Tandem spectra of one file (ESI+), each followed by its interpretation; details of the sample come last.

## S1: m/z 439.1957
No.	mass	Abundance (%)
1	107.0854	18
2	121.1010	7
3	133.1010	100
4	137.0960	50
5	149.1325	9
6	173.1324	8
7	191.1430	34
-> Ion formula C22H31O9+; adduct and structure open. Elutes at 348 s.
Peaks: 191.1430 C13H19O+ | 173.1324 C13H17+ | 149.1325 C11H17+ | 137.0960 C9H13O+ | 133.1010 C10H13+ | 121.1010 C9H13+ | 107.0854 C8H11+

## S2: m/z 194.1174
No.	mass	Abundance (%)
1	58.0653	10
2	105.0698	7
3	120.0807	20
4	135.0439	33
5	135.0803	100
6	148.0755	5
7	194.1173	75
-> Likely formula C11H15NO2 ([M+H]+, ion C11H16NO2+). Elutes at 352 s.
Peaks: 194.1173 precursor | 148.0755 C9H10NO+ loss of C2H6O | 135.0803 C9H11O+ loss of C2H5NO | 135.0439 C8H7O2+ loss of C3H9N | 120.0807 C8H10N+ loss of C3H6O2 | 105.0698 C8H9+ loss of C3H7NO2 | 58.0653 C3H8N+
Candidates for C11H15NO2 [M+H]+, with the chance of each: Ethyl L-phenylalanate, CCOC(=O)C(N)Cc1ccccc1: 7% | N-[2-(4-Methoxyphenyl)ethyl]acetamide, COc1ccc(CCNC(C)=O)cc1: 3% | none of these: 90%

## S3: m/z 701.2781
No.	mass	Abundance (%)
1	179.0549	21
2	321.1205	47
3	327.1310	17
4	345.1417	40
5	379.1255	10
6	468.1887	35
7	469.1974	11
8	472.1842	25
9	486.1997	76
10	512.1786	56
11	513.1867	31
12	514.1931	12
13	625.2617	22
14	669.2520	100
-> Likely formula C35H42N4O10 ([M+Na]+, ion C35H42N4NaO10+). Elutes at 362 s.
Peaks: 669.2520 C34H38N4NaO9+ loss of CH4O | 625.2617 C33H38N4NaO7+ loss of C2H4O3 | 514.1931 C27H29N3NaO6+ | 512.1786 C27H27N3NaO6+ | 486.1997 C26H29N3NaO5+ | 472.1842 C25H27N3NaO5+ | 468.1887 C26H27N3NaO4+ | 379.1255 C19H20N2NaO5+ | 345.1417 C16H22N2NaO5+ | 327.1310 C16H20N2NaO4+ | 321.1205 C17H18N2NaO3+ | 179.0549 C6H11O6+
Candidates for C35H42N4O10 [M+Na]+, with the chance of each: Hv-NCC-1, COC(=O)C1C(=O)c2c([nH]c(Cc3[nH]c(C=O)c(C)c3CCO)c2C)C1c1[nH]c(CC2NC(=O)C(C(O)CO)=C2C)c(C)c1CCC(=O)O: 40% | none of these: 60%

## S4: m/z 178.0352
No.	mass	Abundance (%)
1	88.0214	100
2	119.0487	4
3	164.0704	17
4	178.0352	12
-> Ion formula C6H12NOS2+; adduct and structure open. Elutes at 364 s.
Peaks: 178.0352 precursor | 88.0214 C3H6NS+ loss of C3H6OS

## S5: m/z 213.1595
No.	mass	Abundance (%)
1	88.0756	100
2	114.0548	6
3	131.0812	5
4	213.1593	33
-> Likely formula C11H20N2O2 ([M+H]+, ion C11H21N2O2+). Class: Oxazinanes. Elutes at 366 s.
Peaks: 213.1593 precursor | 131.0812 C5H11N2O2+ loss of C6H10 | 114.0548 C5H8NO2+ loss of C6H13N | 88.0756 C4H10NO+
Candidates for C11H20N2O2 [M+H]+, with the chance of each: N-cyclohexylmorpholine-4-carboxamide, O=C(NC1CCCCC1)N1CCOCC1: 43% | none of these: 57%

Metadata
Species: Nicotiana benthamiana
Acquired on: Q Exactive
Genotype: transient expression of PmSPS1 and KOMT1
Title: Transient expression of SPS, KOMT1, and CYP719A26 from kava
